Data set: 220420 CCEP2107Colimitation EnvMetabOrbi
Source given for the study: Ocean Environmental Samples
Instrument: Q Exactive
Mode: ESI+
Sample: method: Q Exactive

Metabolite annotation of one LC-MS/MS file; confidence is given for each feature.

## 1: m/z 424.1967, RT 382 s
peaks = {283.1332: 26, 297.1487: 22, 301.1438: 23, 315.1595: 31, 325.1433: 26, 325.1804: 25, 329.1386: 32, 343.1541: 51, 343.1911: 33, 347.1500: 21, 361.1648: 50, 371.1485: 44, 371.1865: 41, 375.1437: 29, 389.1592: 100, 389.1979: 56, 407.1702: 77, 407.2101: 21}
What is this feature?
Ion C21H30NO8+, likely [M+NH4]+ of C21H26O8; structure open. (p = 0.94).
Annotated peaks: 407.1702 C21H27O8+ loss of NH3 | 389.1592 C21H25O7+ loss of H2O + NH3 | 375.1437 C20H23O7+ loss of CH7NO | 371.1485 C21H23O6+ loss of 2 H2O + NH3 | 361.1648 C20H25O6+ loss of CH5NO2 | 347.1500 C19H23O6+ loss of C2H7NO2 | 343.1541 C20H23O5+ loss of CH7NO3 | 329.1386 C19H21O5+ loss of C2H9NO3 | 325.1433 C20H21O4+ loss of CH9NO4 | 315.1595 C19H23O4+ | 301.1438 C18H21O4+ | 297.1487 C19H21O3+ | 283.1332 C18H19O3+

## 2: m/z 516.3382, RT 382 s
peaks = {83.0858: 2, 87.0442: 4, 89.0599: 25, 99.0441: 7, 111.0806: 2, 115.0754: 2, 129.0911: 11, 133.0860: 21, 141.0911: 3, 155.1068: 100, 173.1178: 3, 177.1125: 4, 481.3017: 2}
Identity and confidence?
Ion C23H50NO11+, likely [M+NH4]+ of C23H46O11; structure open. (p = 0.96).
Annotated peaks: 155.1068 C9H15O2+ | 133.0860 C6H13O3+ | 129.0911 C7H13O2+ | 99.0441 C5H7O2+ | 89.0599 C4H9O2+

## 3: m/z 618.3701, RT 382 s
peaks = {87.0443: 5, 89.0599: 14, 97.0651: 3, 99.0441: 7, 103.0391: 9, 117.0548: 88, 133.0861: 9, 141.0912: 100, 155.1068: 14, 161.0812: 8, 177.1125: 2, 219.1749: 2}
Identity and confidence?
Ion C27H56NO14+, likely [M+NH4]+ of C27H52O14; structure open. Class: Carboxylic acids and derivatives. (p = 0.98).
Annotated peaks: 161.0812 C7H13O4+ | 155.1068 C9H15O2+ | 141.0912 C8H13O2+ | 133.0861 C6H13O3+ | 117.0548 C5H9O3+ | 103.0391 C4H7O3+ | 99.0441 C5H7O2+ | 89.0599 C4H9O2+ | 87.0443 C4H7O2+

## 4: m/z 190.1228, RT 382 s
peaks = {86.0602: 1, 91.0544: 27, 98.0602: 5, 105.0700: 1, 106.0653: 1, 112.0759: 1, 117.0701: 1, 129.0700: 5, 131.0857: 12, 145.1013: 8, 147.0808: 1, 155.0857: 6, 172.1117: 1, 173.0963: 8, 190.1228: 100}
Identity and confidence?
Ion C12H16NO+, likely [M+H]+ of C12H15NO; structure open. (p = 0.96).
Annotated peaks: 190.1228 precursor | 173.0963 C12H13O+ loss of NH3 | 155.0857 C12H11+ loss of H2O + NH3 | 145.1013 C11H13+ loss of CH3NO | 131.0857 C10H11+ loss of C2H5NO | 129.0700 C10H9+ loss of C2H7NO | 98.0602 C5H8NO+ loss of C7H8 | 91.0544 C7H7+ loss of C5H9NO | 86.0602 C4H8NO+

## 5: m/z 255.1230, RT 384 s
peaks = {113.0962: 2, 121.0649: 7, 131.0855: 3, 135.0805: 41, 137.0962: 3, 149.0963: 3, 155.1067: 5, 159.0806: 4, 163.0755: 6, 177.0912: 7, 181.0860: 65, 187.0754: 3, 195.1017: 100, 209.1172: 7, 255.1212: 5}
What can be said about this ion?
Ion C13H19O5+, likely [M+H]+ of C13H18O5; structure open. (p = 0.93).
Annotated peaks: 255.1212 precursor | 209.1172 C12H17O3+ loss of CH2O2 | 195.1017 C11H15O3+ loss of C2H4O2 | 181.0860 C10H13O3+ loss of C3H6O2 | 177.0912 C11H13O2+ loss of C2H6O3 | 163.0755 C10H11O2+ loss of C3H8O3 | 155.1067 C9H15O2+ | 135.0805 C9H11O+ | 121.0649 C8H9O+

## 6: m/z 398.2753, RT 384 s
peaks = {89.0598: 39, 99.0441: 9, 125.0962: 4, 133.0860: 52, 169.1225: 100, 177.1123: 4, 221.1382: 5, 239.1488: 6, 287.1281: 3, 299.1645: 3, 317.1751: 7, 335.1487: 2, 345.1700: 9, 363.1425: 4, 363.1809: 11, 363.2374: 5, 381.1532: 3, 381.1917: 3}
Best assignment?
Ion C18H40NO8+, likely [M+NH4]+ of C18H36O8; structure open. (p = 0.99).
Annotated peaks: 363.2374 C18H35O7+ loss of H2O + NH3 | 239.1488 C10H23O6+ | 221.1382 C10H21O5+ | 177.1123 C8H17O4+ | 169.1225 C10H17O2+ | 133.0860 C6H13O3+ | 125.0962 C8H13O+ | 99.0441 C5H7O2+ | 89.0598 C4H9O2+

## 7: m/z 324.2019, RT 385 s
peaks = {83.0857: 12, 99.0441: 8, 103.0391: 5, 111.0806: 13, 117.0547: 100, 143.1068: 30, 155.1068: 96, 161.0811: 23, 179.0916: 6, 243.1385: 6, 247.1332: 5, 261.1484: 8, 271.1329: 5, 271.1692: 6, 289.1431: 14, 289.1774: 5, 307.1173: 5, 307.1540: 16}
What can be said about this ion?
Ion C14H30NO7+, likely [M+NH4]+ of C14H26O7; structure open. (p = 0.99).
Annotated peaks: 179.0916 C7H15O5+ | 161.0811 C7H13O4+ | 155.1068 C9H15O2+ | 143.1068 C8H15O2+ | 117.0547 C5H9O3+ | 111.0806 C7H11O+ | 103.0391 C4H7O3+ | 99.0441 C5H7O2+ | 83.0857 C6H11+

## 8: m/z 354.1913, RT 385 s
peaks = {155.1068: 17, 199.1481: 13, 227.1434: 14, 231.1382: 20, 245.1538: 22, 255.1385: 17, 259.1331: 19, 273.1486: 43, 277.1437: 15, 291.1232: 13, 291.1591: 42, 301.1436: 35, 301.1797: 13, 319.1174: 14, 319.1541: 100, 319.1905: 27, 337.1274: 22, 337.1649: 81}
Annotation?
Ion C18H28NO6+, likely [M+NH4]+ of C18H24O6; structure open. (p = 0.98).
Annotated peaks: 337.1649 C18H25O6+ loss of NH3 | 319.1541 C18H23O5+ loss of H2O + NH3 | 301.1436 C18H21O4+ loss of 2 H2O + NH3 | 291.1591 C17H23O4+ loss of CH5NO2 | 291.1232 C16H19O5+ loss of C2H9NO | 277.1437 C16H21O4+ loss of C2H7NO2 | 273.1486 C17H21O3+ loss of CH7NO3 | 259.1331 C16H19O3+ loss of C2H9NO3 | 255.1385 C17H19O2+ loss of CH9NO4 | 245.1538 C16H21O2+ | 231.1382 C15H19O2+ | 227.1434 C16H19O+ | 199.1481 C15H19+ | 155.1068 C9H15O2+

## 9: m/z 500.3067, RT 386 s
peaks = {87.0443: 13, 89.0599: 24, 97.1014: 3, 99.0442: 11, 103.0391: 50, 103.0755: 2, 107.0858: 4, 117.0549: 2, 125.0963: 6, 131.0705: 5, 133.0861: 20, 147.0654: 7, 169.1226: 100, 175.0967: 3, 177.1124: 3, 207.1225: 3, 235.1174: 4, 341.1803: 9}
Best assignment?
Ion C22H46NO11+, likely [M+NH4]+ of C22H42O11; structure open. Class: Carboxylic acids and derivatives. (p = 0.97).
Annotated peaks: 341.1803 C14H29O9+ | 169.1226 C10H17O2+ | 147.0654 C6H11O4+ | 133.0861 C6H13O3+ | 131.0705 C6H11O3+ | 125.0963 C8H13O+ | 103.0391 C4H7O3+ | 99.0442 C5H7O2+ | 89.0599 C4H9O2+ | 87.0443 C4H7O2+

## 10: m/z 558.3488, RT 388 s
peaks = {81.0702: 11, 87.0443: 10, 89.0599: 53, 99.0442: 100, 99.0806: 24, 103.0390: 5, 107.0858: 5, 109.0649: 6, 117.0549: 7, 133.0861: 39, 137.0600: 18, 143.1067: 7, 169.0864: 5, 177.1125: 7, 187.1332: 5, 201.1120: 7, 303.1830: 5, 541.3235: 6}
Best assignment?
Ion C25H52NO12+, likely [M+NH4]+ of C25H48O12; structure open. (p = 0.94).
Annotated peaks: 541.3235 C25H49O12+ loss of NH3 | 201.1120 C10H17O4+ | 187.1332 C10H19O3+ | 177.1125 C8H17O4+ | 169.0864 C9H13O3+ | 143.1067 C8H15O2+ | 137.0600 C8H9O2+ | 133.0861 C6H13O3+ | 117.0549 C5H9O3+ | 109.0649 C7H9O+ | 107.0858 C8H11+ | 103.0390 C4H7O3+ | 99.0806 C6H11O+ | 99.0442 C5H7O2+ | 89.0599 C4H9O2+ | 87.0443 C4H7O2+ | 81.0702 C6H9+

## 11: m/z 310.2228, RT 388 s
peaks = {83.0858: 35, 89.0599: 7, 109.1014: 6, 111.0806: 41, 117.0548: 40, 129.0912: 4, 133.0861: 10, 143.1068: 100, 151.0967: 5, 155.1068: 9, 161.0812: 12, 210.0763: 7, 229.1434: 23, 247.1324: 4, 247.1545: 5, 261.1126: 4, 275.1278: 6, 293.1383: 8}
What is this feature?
Ion C14H32NO6+, likely [M+NH4]+ of C14H28O6; structure open. (p = 0.99).
Annotated peaks: 247.1545 C12H23O5+ loss of C2H9NO | 229.1434 C12H21O4+ loss of C2H11NO2 | 161.0812 C7H13O4+ | 155.1068 C9H15O2+ | 151.0967 C6H15O4+ | 143.1068 C8H15O2+ | 133.0861 C6H13O3+ | 117.0548 C5H9O3+ | 111.0806 C7H11O+ | 109.1014 C8H13+ | 89.0599 C4H9O2+ | 83.0858 C6H11+

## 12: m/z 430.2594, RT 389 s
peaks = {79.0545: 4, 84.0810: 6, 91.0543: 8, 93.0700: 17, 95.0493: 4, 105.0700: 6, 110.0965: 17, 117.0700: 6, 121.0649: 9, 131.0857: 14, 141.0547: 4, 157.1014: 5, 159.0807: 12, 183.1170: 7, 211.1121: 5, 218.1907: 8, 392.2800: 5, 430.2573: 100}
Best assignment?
Ion formula C25H36NO5+; adduct and structure open. (p = 0.97).
Annotated peaks: 430.2573 precursor | 218.1907 C15H24N+ | 211.1121 C15H15O+ | 183.1170 C14H15+ | 159.0807 C11H11O+ | 157.1014 C12H13+ | 141.0547 C7H9O3+ | 131.0857 C10H11+ | 121.0649 C8H9O+ | 117.0700 C9H9+ | 110.0965 C7H12N+ | 105.0700 C8H9+ | 95.0493 C6H7O+ | 93.0700 C7H9+ | 91.0543 C7H7+ | 84.0810 C5H10N+ | 79.0545 C6H7+
